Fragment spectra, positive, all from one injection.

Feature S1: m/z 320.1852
mass_to_charge 55.0550 i 5.9 annotation C4H7+
mass_to_charge 65.0718 i 2.8
mass_to_charge 70.0655 i 3.5 annotation C4H8N+
mass_to_charge 72.0552 i 2.8
mass_to_charge 83.0494 i 3.5 annotation C5H7O+
mass_to_charge 84.0812 i 7.4 annotation C5H10N+
mass_to_charge 86.0971 i 4.2 annotation C5H12N+
mass_to_charge 100.0760 i 4.8 annotation C5H10NO+
mass_to_charge 101.0600 i 4.3 annotation C5H9O2+
mass_to_charge 111.9915 i 3.2
mass_to_charge 220.1329 i 29.3 annotation C13H18NO2+ (C5H8O2 lost)
mass_to_charge 233.1290 i 3.9
mass_to_charge 234.9258 i 3.4
mass_to_charge 320.1843 i 100.0 annotation C18H26NO4+ (precursor)
Result: The ion is C18H26NO4+. RT 153 s.

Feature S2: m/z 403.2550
mass_to_charge 74.0604 i 6.3 annotation C3H8NO+
mass_to_charge 84.0809 i 9.8 annotation C5H10N+
mass_to_charge 86.0966 i 100.0 annotation C5H12N+
mass_to_charge 131.0822 i 8.0 annotation C5H11N2O2+
mass_to_charge 142.1230 i 11.2 annotation C8H16NO+
mass_to_charge 145.8623 i 7.2
mass_to_charge 159.0768 i 8.3 annotation C6H11N2O3+
mass_to_charge 178.9095 i 6.0
mass_to_charge 187.1444 i 39.0 annotation C9H19N2O2+
mass_to_charge 189.1239 i 10.8 annotation C8H17N2O3+
mass_to_charge 215.1389 i 26.2 annotation C10H19N2O3+ (C8H16N2O3 lost)
mass_to_charge 237.2071 i 6.5 annotation C13H25N4+ (C5H10O6 lost)
mass_to_charge 290.1703 i 10.4 annotation C12H24N3O5+ (C6H11NO lost)
mass_to_charge 367.7511 i 7.1
Result: Ion C18H35N4O6+, likely [M+H]+ of C18H34N4O6; structure open. RT 154 s.

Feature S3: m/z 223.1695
mass_to_charge 58.0656 i 7.9
mass_to_charge 67.0547 i 15.2 annotation C5H7+ (C9H16O2 lost)
mass_to_charge 81.0701 i 49.8 annotation C6H9+ (C8H14O2 lost)
mass_to_charge 93.0702 i 20.1 annotation C7H9+ (C7H14O2 lost)
mass_to_charge 95.0857 i 100.0 annotation C7H11+ (C7H12O2 lost)
mass_to_charge 107.0855 i 44.3 annotation C8H11+ (C6H12O2 lost)
mass_to_charge 109.1013 i 39.0 annotation C8H13+ (C6H10O2 lost)
mass_to_charge 121.1014 i 17.1 annotation C9H13+ (C5H10O2 lost)
mass_to_charge 123.1168 i 27.8 annotation C9H15+ (C5H8O2 lost)
mass_to_charge 141.9587 i 5.8
mass_to_charge 163.1486 i 33.1 annotation C12H19+ (C2H4O2 lost)
mass_to_charge 187.1487 i 5.5 annotation C14H19+ (2 H2O lost)
mass_to_charge 205.1594 i 7.1 annotation C14H21O+ (H2O lost)
mass_to_charge 223.1695 i 30.6 annotation C14H23O2+ (precursor)
Result: The ion is C14H23O2+. RT 156 s.

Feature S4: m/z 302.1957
mass_to_charge 55.0549 i 3.5 annotation C4H7+
mass_to_charge 69.0702 i 3.1 annotation C5H9+
mass_to_charge 83.0492 i 4.1 annotation C5H7O+
mass_to_charge 84.0810 i 5.6 annotation C5H10N+
mass_to_charge 100.0757 i 6.2 annotation C5H10NO+
mass_to_charge 101.0597 i 16.6 annotation C5H9O2+
mass_to_charge 112.0756 i 39.7 annotation C6H10NO+ (C9H18O4 lost)
mass_to_charge 140.0708 i 39.9 annotation C7H10NO2+ (C8H18O3 lost)
mass_to_charge 143.1182 i 3.2
mass_to_charge 184.1338 i 12.4 annotation C10H18NO2+ (C5H10O3 lost)
mass_to_charge 222.2233 i 3.8
mass_to_charge 238.1801 i 3.3 annotation C14H24NO2+ (CH2O2 + H2O lost)
mass_to_charge 266.1754 i 34.0 annotation C15H24NO3+ (2 H2O lost)
mass_to_charge 302.1959 i 100.0 annotation C15H28NO5+ (precursor)
Result: Ion C15H28NO5+, likely [M+H]+ of C15H27NO5; structure open. RT 158 s.

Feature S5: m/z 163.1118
mass_to_charge 67.0546 i 6.1 annotation C5H7+ (C6H8O lost)
mass_to_charge 79.0545 i 19.8 annotation C6H7+ (C5H8O lost)
mass_to_charge 81.0701 i 6.1 annotation C6H9+ (C5H6O lost)
mass_to_charge 91.0544 i 6.5 annotation C7H7+ (C4H8O lost)
mass_to_charge 93.0700 i 24.6 annotation C7H9+ (C4H6O lost)
mass_to_charge 107.0856 i 19.4 annotation C8H11+ (C3H4O lost)
mass_to_charge 116.9660 i 2.9
mass_to_charge 117.0699 i 5.0 annotation C9H9+ (C2H6O lost)
mass_to_charge 119.0856 i 33.8 annotation C9H11+ (C2H4O lost)
mass_to_charge 121.1012 i 6.9 annotation C9H13+ (C2H2O lost)
mass_to_charge 135.1169 i 43.0 annotation C10H15+ (CO lost)
mass_to_charge 139.9823 i 5.1
mass_to_charge 145.1012 i 16.5 annotation C11H13+ (H2O lost)
mass_to_charge 163.1119 i 100.0 annotation C11H15O+ (precursor)
Result: The ion is C11H15O+. RT 160 s.

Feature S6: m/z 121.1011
mass_to_charge 55.0547 i 4.4 annotation C4H7+ (C5H6 lost)
mass_to_charge 67.0546 i 35.4 annotation C5H7+ (C4H6 lost)
mass_to_charge 79.0545 i 70.8 annotation C6H7+ (C3H6 lost)
mass_to_charge 84.9598 i 3.6
mass_to_charge 91.0543 i 5.5 annotation C7H7+ (C2H6 lost)
mass_to_charge 93.0700 i 82.6 annotation C7H9+ (C2H4 lost)
mass_to_charge 94.0733 i 3.4
mass_to_charge 105.0699 i 2.6
mass_to_charge 121.1012 i 100.0 annotation C9H13+ (precursor)
Result: The ion is C9H13+. RT 161 s.

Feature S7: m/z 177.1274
mass_to_charge 79.0545 i 13.4 annotation C6H7+ (C6H10O lost)
mass_to_charge 88.0217 i 12.2
mass_to_charge 91.0544 i 35.3 annotation C7H7+ (C5H10O lost)
mass_to_charge 93.0698 i 26.4 annotation C7H9+ (C5H8O lost)
mass_to_charge 107.0858 i 24.6 annotation C8H11+ (C4H6O lost)
mass_to_charge 117.0706 i 18.5 annotation C9H9+ (C3H8O lost)
mass_to_charge 119.0493 i 31.5 annotation C8H7O+ (C4H10 lost)
mass_to_charge 131.0856 i 22.7 annotation C10H11+ (C2H6O lost)
mass_to_charge 133.1013 i 81.4 annotation C10H13+ (C2H4O lost)
mass_to_charge 135.1167 i 48.8 annotation C10H15+ (C2H2O lost)
mass_to_charge 149.1330 i 20.6 annotation C11H17+ (CO lost)
mass_to_charge 159.0810 i 12.5
mass_to_charge 159.1171 i 27.1 annotation C12H15+ (H2O lost)
mass_to_charge 177.1273 i 100.0 annotation C12H17O+ (precursor)
Result: The ion is C12H17O+. RT 162 s.

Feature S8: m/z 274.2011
mass_to_charge 51.0232 i 2.4 annotation C4H3+
mass_to_charge 55.0547 i 5.6 annotation C4H7+
mass_to_charge 69.0703 i 3.2 annotation C5H9+
mass_to_charge 84.0810 i 6.9 annotation C5H10N+ (C9H18O4 lost)
mass_to_charge 100.0757 i 5.3 annotation C5H10NO+ (C9H18O3 lost)
mass_to_charge 101.0600 i 17.3 annotation C5H9O2+ (C9H19NO2 lost)
mass_to_charge 112.0759 i 5.8 annotation C6H10NO+ (C8H18O3 lost)
mass_to_charge 156.1384 i 6.8 annotation C9H18NO+ (C5H10O3 lost)
mass_to_charge 175.1234 i 3.6
mass_to_charge 232.9288 i 12.0
mass_to_charge 238.1789 i 4.6
mass_to_charge 274.2008 i 100.0 annotation C14H28NO4+ (precursor)
Result: Ion C14H28NO4+, likely [M+H]+ of C14H27NO4; structure open. RT 163 s.
Ranked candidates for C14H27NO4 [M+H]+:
  O=C(O)CCCCCCCCNCCCCC(=O)O (in silico) 0.13
  other 0.87

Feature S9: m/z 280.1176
mass_to_charge 86.0967 i 17.7 annotation C5H12N+ (C9H6O5 lost)
mass_to_charge 120.0809 i 12.2 annotation C8H10N+ (C6H8O5 lost)
mass_to_charge 134.0601 i 3.3 annotation C8H8NO+ (C6H10O4 lost)
mass_to_charge 162.0549 i 7.3 annotation C9H8NO2+ (C5H10O3 lost)
mass_to_charge 177.1383 i 5.9
mass_to_charge 180.0653 i 8.1 annotation C9H10NO3+ (C5H8O2 lost)
mass_to_charge 221.1289 i 6.3
mass_to_charge 222.0790 i 5.6
mass_to_charge 234.1119 i 10.8 annotation C13H16NO3+ (CH2O2 lost)
mass_to_charge 239.0587 i 5.3
mass_to_charge 252.1227 i 11.8 annotation C13H18NO4+ (CO lost)
mass_to_charge 262.1066 i 12.3 annotation C14H16NO4+ (H2O lost)
mass_to_charge 263.0806 i 3.0
mass_to_charge 280.1177 i 100.0 annotation C14H18NO5+ (precursor)
Result: The ion is C14H18NO5+. RT 164 s.

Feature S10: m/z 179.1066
mass_to_charge 91.0542 i 19.8 annotation C7H7+ (C4H8O2 lost)
mass_to_charge 105.0698 i 5.1 annotation C8H9+ (C3H6O2 lost)
mass_to_charge 117.0699 i 5.3 annotation C9H9+ (C2H6O2 lost)
mass_to_charge 119.0855 i 100.0 annotation C9H11+ (C2H4O2 lost)
mass_to_charge 120.0889 i 5.8
mass_to_charge 133.1012 i 27.6 annotation C10H13+ (CH2O2 lost)
mass_to_charge 137.0961 i 13.5 annotation C9H13O+ (C2H2O lost)
mass_to_charge 161.0961 i 12.8 annotation C11H13O+ (H2O lost)
mass_to_charge 179.1066 i 19.5 annotation C11H15O2+ (precursor)
Result: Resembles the [M+H-H2O]+ spectrum of 3-hydroxy-4,6-nonadienoic acid (CCC=CC=CC(O)CC(=O)O, m/z 153.0910); the precursor differs by +C2H2. That gives C11H15O2+. Most simply C2H2 more (two carbons and a double bond), position undetermined. The formula is firmer than the structure. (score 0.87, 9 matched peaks). RT 164 s.

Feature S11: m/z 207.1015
mass_to_charge 84.9598 i 54.2
mass_to_charge 91.0543 i 23.2 annotation C7H7+ (C5H8O3 lost)
mass_to_charge 105.0699 i 22.9 annotation C8H9+ (C4H6O3 lost)
mass_to_charge 119.0856 i 63.5 annotation C9H11+ (C3H4O3 lost)
mass_to_charge 125.0597 i 22.7 annotation C7H9O2+ (C5H6O lost)
mass_to_charge 133.1012 i 36.2 annotation C10H13+ (C2H2O3 lost)
mass_to_charge 143.0855 i 21.0 annotation C11H11+ (CH2O2 + H2O lost)
mass_to_charge 143.9967 i 21.8
mass_to_charge 147.0809 i 13.2 annotation C10H11O+ (C2H4O2 lost)
mass_to_charge 161.0962 i 100.0 annotation C11H13O+ (CH2O2 lost)
mass_to_charge 163.1118 i 12.7 annotation C11H15O+ (CO2 lost)
mass_to_charge 179.1068 i 22.1 annotation C11H15O2+ (CO lost)
mass_to_charge 189.0910 i 20.9 annotation C12H13O2+ (H2O lost)
mass_to_charge 207.1013 i 28.6 annotation C12H15O3+ (precursor)
Result: The ion is C12H15O3+. RT 164 s.

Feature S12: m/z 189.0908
mass_to_charge 91.0544 i 14.0 annotation C7H7+ (C5H6O2 lost)
mass_to_charge 105.0701 i 10.7 annotation C8H9+ (C4H4O2 lost)
mass_to_charge 117.0700 i 13.2 annotation C9H9+ (C3H4O2 lost)
mass_to_charge 119.0861 i 7.6 annotation C9H11+ (C3H2O2 lost)
mass_to_charge 128.0625 i 3.1
mass_to_charge 133.0651 i 7.2 annotation C9H9O+ (C3H4O lost)
mass_to_charge 133.1013 i 17.8 annotation C10H13+ (C2O2 lost)
mass_to_charge 143.0855 i 26.4 annotation C11H11+ (CH2O2 lost)
mass_to_charge 147.0811 i 8.2 annotation C10H11O+ (C2H2O lost)
mass_to_charge 161.0961 i 100.0 annotation C11H13O+ (CO lost)
mass_to_charge 162.0550 i 26.8
mass_to_charge 162.1003 i 6.7
mass_to_charge 171.0810 i 8.1 annotation C12H11O+ (H2O lost)
mass_to_charge 189.0909 i 54.9 annotation C12H13O2+ (precursor)
Result: The ion is C12H13O2+. May be an in-source fragment of S11. RT 165 s.

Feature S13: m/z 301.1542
mass_to_charge 84.0810 i 29.1 annotation C5H10N+
mass_to_charge 86.0965 i 13.3 annotation C5H12N+
mass_to_charge 100.1122 i 9.0 annotation C6H14N+
mass_to_charge 108.0812 i 11.4 annotation C7H10N+ (C10H11NO3 lost)
mass_to_charge 112.0758 i 35.4 annotation C6H10NO+ (C11H11NO2 lost)
mass_to_charge 114.9083 i 7.2
mass_to_charge 131.0494 i 9.6 annotation C9H7O+ (C8H14N2O2 lost)
mass_to_charge 136.0763 i 8.5 annotation C8H10NO+ (C9H11NO2 lost)
mass_to_charge 143.1178 i 14.0 annotation C7H15N2O+ (C10H6O2 lost)
mass_to_charge 212.1067 i 57.8 annotation C14H14NO+ (C3H7NO2 lost)
mass_to_charge 255.1493 i 34.9 annotation C16H19N2O+ (CH2O2 lost)
mass_to_charge 258.1127 i 100.0 annotation C15H16NO3+ (C2H5N lost)
mass_to_charge 283.1455 i 8.0 annotation C17H19N2O2+ (H2O lost)
mass_to_charge 301.1549 i 66.8 annotation C17H21N2O3+ (precursor)
Result: The ion is C17H21N2O3+. RT 166 s.

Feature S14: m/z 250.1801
mass_to_charge 55.0548 i 14.2 annotation C4H7+ (C11H17NO2 lost)
mass_to_charge 83.0493 i 5.0 annotation C5H7O+ (C10H17NO lost)
mass_to_charge 101.0598 i 27.6 annotation C5H9O2+ (C10H15N lost)
mass_to_charge 150.1278 i 65.0 annotation C10H16N+ (C5H8O2 lost)
mass_to_charge 207.1132 i 6.9
mass_to_charge 250.1800 i 100.0 annotation C15H24NO2+ (precursor)
Result: The ion is C15H24NO2+. RT 171 s.

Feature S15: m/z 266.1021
mass_to_charge 55.0546 i 8.1 annotation C4H7+
mass_to_charge 84.0808 i 2.3 annotation C5H10N+ (C8H6O5 lost)
mass_to_charge 100.0755 i 2.3 annotation C5H10NO+ (C8H6O4 lost)
mass_to_charge 101.0600 i 11.0 annotation C5H9O2+ (C8H7NO3 lost)
mass_to_charge 110.0602 i 7.4 annotation C6H8NO+ (C7H8O4 lost)
mass_to_charge 138.0551 i 6.1 annotation C7H8NO2+ (C6H8O3 lost)
mass_to_charge 166.0500 i 14.1 annotation C8H8NO3+ (C5H8O2 lost)
mass_to_charge 192.1026 i 2.0 annotation C11H14NO2+ (C2H2O3 lost)
mass_to_charge 210.1129 i 8.5 annotation C11H16NO3+ (C2O2 lost)
mass_to_charge 220.0957 i 2.7
mass_to_charge 238.1077 i 26.5 annotation C12H16NO4+ (CO lost)
mass_to_charge 239.1098 i 2.2
mass_to_charge 249.1217 i 2.8
mass_to_charge 266.1022 i 100.0 annotation C13H16NO5+ (precursor)
Result: The ion is C13H16NO5+. RT 173 s.

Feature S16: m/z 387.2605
mass_to_charge 59.0099 i 3.1
mass_to_charge 59.0537 i 3.4
mass_to_charge 75.0557 i 13.2 annotation C2H7N2O+
mass_to_charge 84.0811 i 5.8 annotation C5H10N+
mass_to_charge 86.0966 i 100.0 annotation C5H12N+
mass_to_charge 100.1122 i 36.4 annotation C6H14N+
mass_to_charge 103.0485 i 3.1
mass_to_charge 157.1338 i 100.0 annotation C8H17N2O+
mass_to_charge 185.1284 i 52.3 annotation C9H17N2O2+
mass_to_charge 186.1320 i 5.1
mass_to_charge 203.1390 i 36.7 annotation C9H19N2O3+ (C9H16N2O2 lost)
mass_to_charge 298.2143 i 4.0
mass_to_charge 343.6933 i 3.9
Result: Ion C18H35N4O5+, likely [M+H]+ of C18H34N4O5; structure open. Class: Polypeptides. RT 175 s.
Ranked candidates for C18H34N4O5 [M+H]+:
  CCC(C)C(N)C(=O)NC(C)C(=O)NC(C)C(=O)NC(C(=O)O)C(C)CC 0.05
  CC(C)CC(N)C(=O)NC(C)C(=O)NC(C)C(=O)NC(CC(C)C)C(=O)O (in silico) 0.04
  CC(C)CC(NC(=O)C(C)NC(=O)C(CC(C)C)NC(=O)C(C)N)C(=O)O 0.04
  other 0.87

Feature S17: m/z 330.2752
mass_to_charge 72.0811 i 61.3 annotation C4H10N+
mass_to_charge 84.0811 i 6.3 annotation C5H10N+
mass_to_charge 98.0963 i 22.4 annotation C6H12N+
mass_to_charge 116.1071 i 100.0 annotation C6H14NO+
mass_to_charge 130.0652 i 5.4 annotation C9H8N+
mass_to_charge 133.1336 i 82.1 annotation C6H17N2O+ (C11H19NO2 lost)
mass_to_charge 152.0705 i 15.5 annotation C8H10NO2+ (C9H26N2O lost)
mass_to_charge 170.0811 i 12.2 annotation C8H12NO3+ (C9H24N2 lost)
mass_to_charge 170.1543 i 17.5 annotation C10H20NO+ (C7H16N2O2 lost)
mass_to_charge 171.0845 i 3.7
mass_to_charge 198.1483 i 3.7
mass_to_charge 312.2658 i 3.3
mass_to_charge 313.0919 i 3.8
mass_to_charge 330.2751 i 59.4 annotation C17H36N3O3+ (precursor)
Result: Ion C17H36N3O3+, likely [M+H]+ of C17H35N3O3; structure open. Class: Carboxylic acids and derivatives. RT 175 s.

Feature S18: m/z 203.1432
mass_to_charge 119.0856 i 52.0 annotation C9H11+ (C5H8O lost)
mass_to_charge 133.0648 i 3.9
mass_to_charge 145.1012 i 3.3
mass_to_charge 157.1014 i 4.0 annotation C12H13+ (C2H6O lost)
mass_to_charge 159.1170 i 100.0 annotation C12H15+ (C2H4O lost)
mass_to_charge 160.1202 i 5.3
mass_to_charge 185.1327 i 6.3 annotation C14H17+ (H2O lost)
mass_to_charge 203.1432 i 30.9 annotation C14H19O+ (precursor)
Result: The ion is C14H19O+. RT 177 s.

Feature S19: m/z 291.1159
mass_to_charge 69.0704 i 5.6 annotation C5H9+
mass_to_charge 130.0652 i 20.2 annotation C9H8N+ (C6H11NO2S lost)
mass_to_charge 144.0808 i 59.3 annotation C10H10N+ (C5H9NO2S lost)
mass_to_charge 146.0602 i 19.1 annotation C9H8NO+ (C6H11NOS lost)
mass_to_charge 150.0552 i 45.0 annotation C8H8NO2+ (C7H11NS lost)
mass_to_charge 156.0809 i 31.6 annotation C11H10N+ (C4H9NO2S lost)
mass_to_charge 170.0966 i 100.0 annotation C12H12N+ (C3H7NO2S lost)
mass_to_charge 182.0974 i 12.4 annotation C13H12N+ (C2H7NO2S lost)
mass_to_charge 188.0707 i 38.3 annotation C11H10NO2+ (C4H9NS lost)
mass_to_charge 199.1247 i 4.1
mass_to_charge 218.1008 i 16.0 annotation C13H16NS+ (C2H3NO2 lost)
mass_to_charge 243.1132 i 62.9 annotation C14H15N2O2+ (CH4S lost)
mass_to_charge 244.1172 i 4.0
mass_to_charge 291.1186 i 3.9 annotation C15H19N2O2S+ (precursor)
Result: Ion C15H19N2O2S+, likely [M+H]+ of C15H18N2O2S; structure open. RT 177 s.
Ranked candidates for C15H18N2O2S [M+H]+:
  CSCCC1NC(C(=O)O)Cc2c1[nH]c1ccccc21 (in silico) 0.19
  other 0.81

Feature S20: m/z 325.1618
mass_to_charge 263.1618 i 100.0 annotation C14H24NaO3+ (CH2O3 lost)
mass_to_charge 264.1653 i 9.9
mass_to_charge 307.1514 i 26.5 annotation C15H24NaO5+ (H2O lost)
mass_to_charge 325.1613 i 29.6 annotation C15H26NaO6+ (precursor)
Result: Ion C15H26NaO6+, likely [M+Na]+ of C15H26O6; structure open. RT 178 s.

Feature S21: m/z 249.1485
mass_to_charge 95.0856 i 12.5 annotation C7H11+ (C8H10O3 lost)
mass_to_charge 105.0700 i 21.1 annotation C8H9+ (C7H12O3 lost)
mass_to_charge 107.0856 i 30.8 annotation C8H11+ (C7H10O3 lost)
mass_to_charge 119.0856 i 23.9 annotation C9H11+ (C6H10O3 lost)
mass_to_charge 145.1014 i 31.5 annotation C11H13+ (C4H8O3 lost)
mass_to_charge 161.1325 i 25.8 annotation C12H17+ (C3H4O3 lost)
mass_to_charge 163.1119 i 19.1 annotation C11H15O+ (C4H6O2 lost)
mass_to_charge 175.1482 i 12.4 annotation C13H19+ (C2H2O3 lost)
mass_to_charge 185.1328 i 25.0 annotation C14H17+ (CH2O2 + H2O lost)
mass_to_charge 189.1274 i 98.6 annotation C13H17O+ (C2H4O2 lost)
mass_to_charge 203.1433 i 49.1 annotation C14H19O+ (CH2O2 lost)
mass_to_charge 221.1540 i 26.6 annotation C14H21O2+ (CO lost)
mass_to_charge 231.1381 i 100.0 annotation C15H19O2+ (H2O lost)
mass_to_charge 249.1484 i 69.5 annotation C15H21O3+ (precursor)
Result: The ion is C15H21O3+. Class: Prenol lipids. RT 178 s.

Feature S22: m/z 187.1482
mass_to_charge 57.0704 i 6.4 annotation C4H9+ (C10H10 lost)
mass_to_charge 83.0859 i 3.8
mass_to_charge 88.0216 i 34.8
mass_to_charge 91.0543 i 3.5
mass_to_charge 95.0856 i 3.2
mass_to_charge 105.0698 i 13.5 annotation C8H9+ (C6H10 lost)
mass_to_charge 117.0694 i 3.6
mass_to_charge 119.0859 i 5.1 annotation C9H11+ (C5H8 lost)
mass_to_charge 131.0856 i 74.9 annotation C10H11+ (C4H8 lost)
mass_to_charge 132.0893 i 4.3
mass_to_charge 145.1014 i 100.0 annotation C11H13+ (C3H6 lost)
mass_to_charge 146.0604 i 5.3
mass_to_charge 146.1043 i 3.4
mass_to_charge 187.1482 i 87.1 annotation C14H19+ (precursor)
Result: The ion is C14H19+. RT 179 s.

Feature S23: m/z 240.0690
mass_to_charge 83.0127 i 10.3 annotation C4H3O2+ (C7H11NOS lost)
mass_to_charge 94.0653 i 6.3 annotation C6H8N+ (C5H6O3S lost)
mass_to_charge 120.0809 i 51.9 annotation C8H10N+ (C3H4O3S lost)
mass_to_charge 131.0162 i 30.2 annotation C5H7O2S+ (C6H7NO lost)
mass_to_charge 134.0964 i 14.3 annotation C9H12N+ (C2H2O3S lost)
mass_to_charge 164.0707 i 100.0 annotation C9H10NO2+ (C2H4OS lost)
mass_to_charge 166.0691 i 4.2 annotation C9H12NS+ (C2H2O3 lost)
mass_to_charge 192.0662 i 5.6 annotation C10H10NO3+ (CH4S lost)
mass_to_charge 212.0743 i 33.6 annotation C10H14NO2S+ (CO lost)
mass_to_charge 240.0696 i 23.7 annotation C11H14NO3S+ (precursor)
Result: Tentative composition C11H14NO3S+. RT 179 s.
Ranked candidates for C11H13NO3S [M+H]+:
  CSCCC1C(=O)OCc2ccc(C=O)n21 0.10
  other 0.90

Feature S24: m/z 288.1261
mass_to_charge 90.9765 i 11.0
mass_to_charge 95.0855 i 4.6 annotation C7H11+ (C6H11NO4S lost)
mass_to_charge 114.0374 i 4.6 annotation C5H8NS+ (C8H14O4 lost)
mass_to_charge 142.0323 i 3.3
mass_to_charge 160.0427 i 3.7
mass_to_charge 201.0947 i 15.6 annotation C10H17O2S+ (C3H5NO2 lost)
mass_to_charge 228.1052 i 4.1 annotation C11H18NO2S+ (C2H4O2 lost)
mass_to_charge 242.1212 i 100.0 annotation C12H20NO2S+ (CH2O2 lost)
mass_to_charge 243.1239 i 4.3
mass_to_charge 288.1263 i 36.6 annotation C13H22NO4S+ (precursor)
Result: The ion is C13H22NO4S+. Class: Carboxylic acids and derivatives. RT 187 s.

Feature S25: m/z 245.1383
mass_to_charge 55.0550 i 24.0 annotation C4H7+ (C8H14O5 lost)
mass_to_charge 57.0342 i 18.0 annotation C3H5O+ (C9H16O4 lost)
mass_to_charge 67.0548 i 7.0 annotation C5H7+ (C7H14O5 lost)
mass_to_charge 69.0339 i 6.7 annotation C4H5O+ (C8H16O4 lost)
mass_to_charge 79.0546 i 7.5 annotation C6H7+ (C6H14O5 lost)
mass_to_charge 83.0859 i 20.1 annotation C6H11+ (C6H10O5 lost)
mass_to_charge 97.1012 i 100.0 annotation C7H13+ (C5H8O5 lost)
mass_to_charge 107.0856 i 27.3 annotation C8H11+ (C4H10O5 lost)
mass_to_charge 125.0961 i 90.0 annotation C8H13O+ (C4H8O4 lost)
mass_to_charge 135.0811 i 7.8 annotation C9H11O+ (C3H10O4 lost)
mass_to_charge 170.0600 i 55.0
mass_to_charge 171.1025 i 9.6 annotation C9H15O3+ (C3H6O2 lost)
mass_to_charge 189.1123 i 70.5 annotation C9H17O4+ (C3H4O lost)
mass_to_charge 245.1370 i 56.4 annotation C12H21O5+ (precursor)
Result: Level 3: related to the [M+H]+ ion of Diethyl 2-methyl-3-oxosuccinate, CCOC(=O)C(=O)C(C)C(=O)OCC, with +C3H6 (+42.0470 Da). That gives C12H20O5 ([M+H]+). Treat the relationship as a lead only. RT 188 s.

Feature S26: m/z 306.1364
mass_to_charge 87.0264 i 21.4 annotation C4H7S+
mass_to_charge 95.0856 i 29.5 annotation C7H11+
mass_to_charge 100.0220 i 10.3 annotation C4H6NS+
mass_to_charge 146.0270 i 55.7 annotation C5H8NO2S+ (C8H16O3 lost)
mass_to_charge 158.0278 i 10.0 annotation C6H8NO2S+ (C7H16O3 lost)
mass_to_charge 172.0430 i 31.5 annotation C7H10NO2S+ (C6H14O3 lost)
mass_to_charge 180.1028 i 11.0 annotation C10H14NO2+ (C3H10O3S lost)
mass_to_charge 201.0945 i 100.0 annotation C10H17O2S+ (C3H7NO3 lost)
mass_to_charge 228.1055 i 43.8 annotation C11H18NO2S+ (C2H6O3 lost)
mass_to_charge 242.1208 i 44.5 annotation C12H20NO2S+ (CH2O2 + H2O lost)
mass_to_charge 260.1312 i 15.2 annotation C12H22NO3S+ (CH2O2 lost)
mass_to_charge 270.1164 i 9.5 annotation C13H20NO3S+ (2 H2O lost)
mass_to_charge 288.1258 i 74.8 annotation C13H22NO4S+ (H2O lost)
mass_to_charge 306.1362 i 100.0 annotation C13H24NO5S+ (precursor)
Result: Ion C13H24NO5S+, likely [M+H]+ of C13H23NO5S; structure open. Class: Carboxylic acids and derivatives. RT 188 s.

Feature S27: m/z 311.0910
mass_to_charge 107.0490 i 16.4 annotation C7H7O+
mass_to_charge 121.0286 i 3.4
mass_to_charge 145.0646 i 4.5 annotation C10H9O+ (C8H6O4 lost)
mass_to_charge 211.0737 i 7.7
mass_to_charge 219.0811 i 7.1 annotation C16H11O+ (C2H4O4 lost)
mass_to_charge 221.0967 i 10.8 annotation C16H13O+ (C2H2O4 lost)
mass_to_charge 237.0916 i 10.8 annotation C16H13O2+ (C2H2O3 lost)
mass_to_charge 247.0753 i 100.0 annotation C17H11O2+ (CH2O2 + H2O lost)
mass_to_charge 248.0781 i 8.6
mass_to_charge 249.0908 i 12.7 annotation C17H13O2+ (CH2O3 lost)
mass_to_charge 265.0859 i 27.6 annotation C17H13O3+ (CH2O2 lost)
mass_to_charge 293.0804 i 8.9 annotation C18H13O4+ (H2O lost)
mass_to_charge 311.0911 i 91.2 annotation C18H15O5+ (precursor)
Result: Ion C18H15O5+, likely [M+H]+ of C18H14O5; structure open. RT 192 s.

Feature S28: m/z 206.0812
mass_to_charge 116.0527 i 4.0
mass_to_charge 146.0601 i 100.0 annotation C9H8NO+ (C2H4O2 lost)
mass_to_charge 174.0554 i 10.0 annotation C10H8NO2+ (CH4O lost)
Result: Ion C11H12NO3+, likely [M+H]+ of C11H11NO3; structure open. RT 192 s.
Ranked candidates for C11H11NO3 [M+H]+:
  Methyl oxindole-3-acetate, COC(=O)CC1C(=O)Nc2ccccc21 0.40
  other 0.60

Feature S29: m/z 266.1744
mass_to_charge 55.0548 i 10.0 annotation C4H7+
mass_to_charge 83.0494 i 6.7 annotation C5H7O+ (C10H17NO2 lost)
mass_to_charge 101.0599 i 22.3 annotation C5H9O2+ (C10H15NO lost)
mass_to_charge 107.0491 i 22.1 annotation C7H7O+ (C8H17NO2 lost)
mass_to_charge 133.0649 i 6.5 annotation C9H9O+ (C6H15NO2 lost)
mass_to_charge 147.0811 i 6.2 annotation C10H11O+ (C5H13NO2 lost)
mass_to_charge 166.1226 i 56.7 annotation C10H16NO+ (C5H8O2 lost)
mass_to_charge 173.0975 i 7.2
mass_to_charge 207.1014 i 30.3 annotation C12H15O3+ (C3H9N lost)
mass_to_charge 266.1750 i 100.0 annotation C15H24NO3+ (precursor)
Result: The ion is C15H24NO3+. RT 193 s.

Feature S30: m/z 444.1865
mass_to_charge 55.8971 i 4.9
mass_to_charge 59.0497 i 6.7 annotation C3H7O+
mass_to_charge 113.9429 i 5.7
mass_to_charge 126.1339 i 6.2
mass_to_charge 131.0703 i 8.8 annotation C6H11O3+
mass_to_charge 137.0596 i 67.2 annotation C8H9O2+
mass_to_charge 180.1021 i 12.8 annotation C10H14NO2+
mass_to_charge 206.0099 i 5.4
mass_to_charge 215.1063 i 14.1 annotation C14H15O2+
mass_to_charge 219.0995 i 5.6
mass_to_charge 233.1178 i 100.0 annotation C14H17O3+
mass_to_charge 251.1289 i 29.2 annotation C14H19O4+ (C6H11NO6 lost)
mass_to_charge 268.7754 i 6.4
mass_to_charge 345.1857 i 10.5
Result: Ion C20H30NO10+, likely [M+NH4]+ of C20H26O10; structure open. RT 194 s.
Ranked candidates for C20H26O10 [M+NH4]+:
  delta-CEHC glucuronide, Cc1cc(OC2OC(C(=O)O)C(O)C(O)C2O)cc2c1OC(C)(CCC(=O)O)CC2 0.19
  other 0.81

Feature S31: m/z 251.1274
mass_to_charge 147.0811 i 3.9
mass_to_charge 149.0962 i 52.3 annotation C10H13O+ (C4H6O3 lost)
mass_to_charge 151.0758 i 14.6 annotation C9H11O2+ (C5H8O2 lost)
mass_to_charge 163.1126 i 5.8 annotation C11H15O+ (C3H4O3 lost)
mass_to_charge 175.0762 i 4.7 annotation C11H11O2+ (C3H8O2 lost)
mass_to_charge 191.1068 i 100.0 annotation C12H15O2+ (C2H4O2 lost)
mass_to_charge 192.1108 i 4.8
mass_to_charge 193.0860 i 84.2 annotation C11H13O3+ (C3H6O lost)
mass_to_charge 194.0901 i 4.8
mass_to_charge 205.1224 i 15.7 annotation C13H17O2+ (CH2O2 lost)
mass_to_charge 233.1174 i 9.1 annotation C14H17O3+ (H2O lost)
mass_to_charge 251.1260 i 10.9 annotation C14H19O4+ (precursor)
Result: The ion is C14H19O4+. RT 195 s.

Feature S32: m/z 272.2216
mass_to_charge 70.0655 i 6.9 annotation C4H8N+
mass_to_charge 84.0814 i 7.1 annotation C5H10N+ (C10H20O3 lost)
mass_to_charge 84.9600 i 10.6
mass_to_charge 86.8934 i 4.7
mass_to_charge 89.0524 i 4.9
mass_to_charge 95.0855 i 6.2 annotation C7H11+ (C8H19NO3 lost)
mass_to_charge 97.1010 i 6.3 annotation C7H13+ (C8H17NO3 lost)
mass_to_charge 112.0754 i 6.8 annotation C6H10NO+ (C9H20O2 lost)
mass_to_charge 145.1012 i 5.0 annotation C11H13+ (C4H17NO3 lost)
mass_to_charge 168.0808 i 6.1
mass_to_charge 192.9108 i 22.6
mass_to_charge 254.2129 i 49.0 annotation C15H28NO2+ (H2O lost)
mass_to_charge 255.2168 i 6.0
mass_to_charge 272.2227 i 100.0 annotation C15H30NO3+ (precursor)
Result: The ion is C15H30NO3+. RT 195 s.

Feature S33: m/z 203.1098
mass_to_charge 55.0548 i 46.8 annotation C4H7+ (C6H12O2S lost)
mass_to_charge 61.0112 i 23.8 annotation C2H5S+ (C8H14O2 lost)
mass_to_charge 67.0549 i 12.9 annotation C5H7+ (C5H12O2S lost)
mass_to_charge 69.0705 i 4.5 annotation C5H9+ (C5H10O2S lost)
mass_to_charge 79.0546 i 5.8 annotation C6H7+ (C4H12O2S lost)
mass_to_charge 81.0702 i 11.4 annotation C6H9+ (C4H10O2S lost)
mass_to_charge 83.0857 i 43.6 annotation C6H11+ (C4H8O2S lost)
mass_to_charge 97.1013 i 100.0 annotation C7H13+ (C3H6O2S lost)
mass_to_charge 107.0863 i 12.7 annotation C8H11+ (C2H8O2S lost)
mass_to_charge 125.0961 i 52.4 annotation C8H13O+ (C2H6OS lost)
mass_to_charge 133.1011 i 4.5 annotation C10H13+ (H6O2S lost)
mass_to_charge 143.1075 i 12.1 annotation C8H15O2+ (C2H4S lost)
mass_to_charge 157.1013 i 4.5
mass_to_charge 203.1081 i 5.7 annotation C10H19O2S+ (precursor)
Result: The ion is C10H19O2S+. RT 196 s.

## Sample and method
Sample origin: Rattus norvegicus
Acquired on: Q Exactive
Preparation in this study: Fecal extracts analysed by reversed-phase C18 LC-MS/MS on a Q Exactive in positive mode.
Treatment: control diet
Material: feces
Dataset: ONR Primary - Rat - fecal
Keywords: ONR, Stool, metabolomics, sleep, GNPS
